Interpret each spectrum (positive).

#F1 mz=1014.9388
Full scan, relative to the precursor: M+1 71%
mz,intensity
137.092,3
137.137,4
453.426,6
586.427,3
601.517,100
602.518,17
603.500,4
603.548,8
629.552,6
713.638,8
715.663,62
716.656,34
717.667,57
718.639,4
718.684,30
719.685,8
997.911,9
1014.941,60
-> Composition C65H124NO6+; not identified further. Likely class: Glycerolipids. Elutes at 690 s. Energy setting: 20.
Assigned peaks: 1014.941 C65H124NO6+ (precursor) | 997.911 C65H121O6+ (NH3 lost) | 717.667 C46H87NO4+• | 716.656 C46H86NO4+ | 715.663 C47H87O4+ | 629.552 C41H73O4+ | 601.517 C39H69O4+

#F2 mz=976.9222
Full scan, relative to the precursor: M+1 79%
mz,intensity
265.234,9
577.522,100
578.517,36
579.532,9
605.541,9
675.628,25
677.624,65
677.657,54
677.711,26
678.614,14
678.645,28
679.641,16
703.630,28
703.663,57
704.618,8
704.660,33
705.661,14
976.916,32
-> Composition C62H122NO6+; not identified further. Likely class: Glycerolipids. Elutes at 692 s. Energy setting: 20.
Assigned peaks: 976.916 C62H122NO6+ (precursor) | 704.660 C45H86NO4+ | 703.663 C46H87O4+ | 675.628 C44H83O4+ | 579.532 C37H71O4+ | 578.517 C36H68NO4+ | 577.522 C37H69O4+

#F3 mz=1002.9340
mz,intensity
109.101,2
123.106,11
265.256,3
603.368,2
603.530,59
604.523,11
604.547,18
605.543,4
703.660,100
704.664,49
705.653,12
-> [M+NH4]+ of TG 61:2, C64H120O6 (rule-based lipid annotation). Elutes at 691 s. Energy setting: 20.
Assigned peaks: 703.660 C46H87O4+

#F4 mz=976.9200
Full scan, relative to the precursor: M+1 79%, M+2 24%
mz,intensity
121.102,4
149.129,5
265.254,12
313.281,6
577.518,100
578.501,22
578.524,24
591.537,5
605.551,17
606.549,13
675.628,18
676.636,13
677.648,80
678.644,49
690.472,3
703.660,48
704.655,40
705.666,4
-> Composition C62H122NO6+; not identified further. Likely class: Glycerolipids. Elutes at 691 s. Energy setting: 20.
Assigned peaks: 704.655 C45H86NO4+ | 703.660 C46H87O4+ | 678.644 C43H84NO4+ | 677.648 C44H85O4+ | 675.628 C44H83O4+ | 606.549 C38H72NO4+ | 605.551 C39H73O4+ | 591.537 C38H71O4+ | 577.518 C37H69O4+ | 265.254 C18H33O+

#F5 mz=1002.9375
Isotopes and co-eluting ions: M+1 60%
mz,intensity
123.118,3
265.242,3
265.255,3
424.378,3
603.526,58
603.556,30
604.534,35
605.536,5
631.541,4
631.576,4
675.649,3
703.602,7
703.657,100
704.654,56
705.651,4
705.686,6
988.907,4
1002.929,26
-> Composition C64H124NO6+; not identified further. Likely class: Glycerolipids. Elutes at 690 s. Energy setting: 20.
Assigned peaks: 704.654 C45H86NO4+ | 703.657 C46H87O4+ | 603.556 C36H75O6+

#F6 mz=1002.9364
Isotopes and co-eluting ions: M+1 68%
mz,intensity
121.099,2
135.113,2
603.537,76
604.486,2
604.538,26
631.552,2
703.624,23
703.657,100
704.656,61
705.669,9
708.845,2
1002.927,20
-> Composition C64H124NO6+; not identified further. Likely class: Glycerolipids. Elutes at 692 s. Energy setting: 20.
Assigned peaks: 704.656 C45H86NO4+ | 703.657 C46H87O4+ | 703.624 C45H83O5+ | 603.537 C39H71O4+

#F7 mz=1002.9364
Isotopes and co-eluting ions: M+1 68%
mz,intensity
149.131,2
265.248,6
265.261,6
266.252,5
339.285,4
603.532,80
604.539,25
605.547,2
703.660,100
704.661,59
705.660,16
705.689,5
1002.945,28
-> [M+NH4]+ of TG 61:2, C64H120O6 (rule-based lipid annotation). Elutes at 692 s. Energy setting: 20.
Assigned peaks: 1002.945 C64H124NO6+ (precursor) | 703.660 C46H87O4+ | 604.539 C39H72O4+• | 603.532 C39H71O4+

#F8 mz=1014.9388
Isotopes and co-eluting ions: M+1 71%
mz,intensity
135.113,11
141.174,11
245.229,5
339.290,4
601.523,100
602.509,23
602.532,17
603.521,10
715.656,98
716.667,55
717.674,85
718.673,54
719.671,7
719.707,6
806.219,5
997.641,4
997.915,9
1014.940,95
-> Composition C65H124NO6+; not identified further. Likely class: Glycerolipids. Elutes at 689 s. Energy setting: 20.
Assigned peaks: 1014.940 C65H124NO6+ (precursor) | 997.915 C65H121O6+ (NH3 lost) | 718.673 C46H88NO4+ | 717.674 C47H89O4+ | 716.667 C47H88O4+• | 715.656 C47H87O4+ | 603.521 C38H69NO4+• | 602.532 C35H72NO6+ | 601.523 C39H69O4+ | 339.290 C21H39O3+

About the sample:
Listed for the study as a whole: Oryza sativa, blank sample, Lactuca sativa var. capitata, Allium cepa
Instrument: Waters Xevo G2 Q-Tof
Sample: organism: Glycine max; tissue: seed; cultivar: Enrei
Dataset: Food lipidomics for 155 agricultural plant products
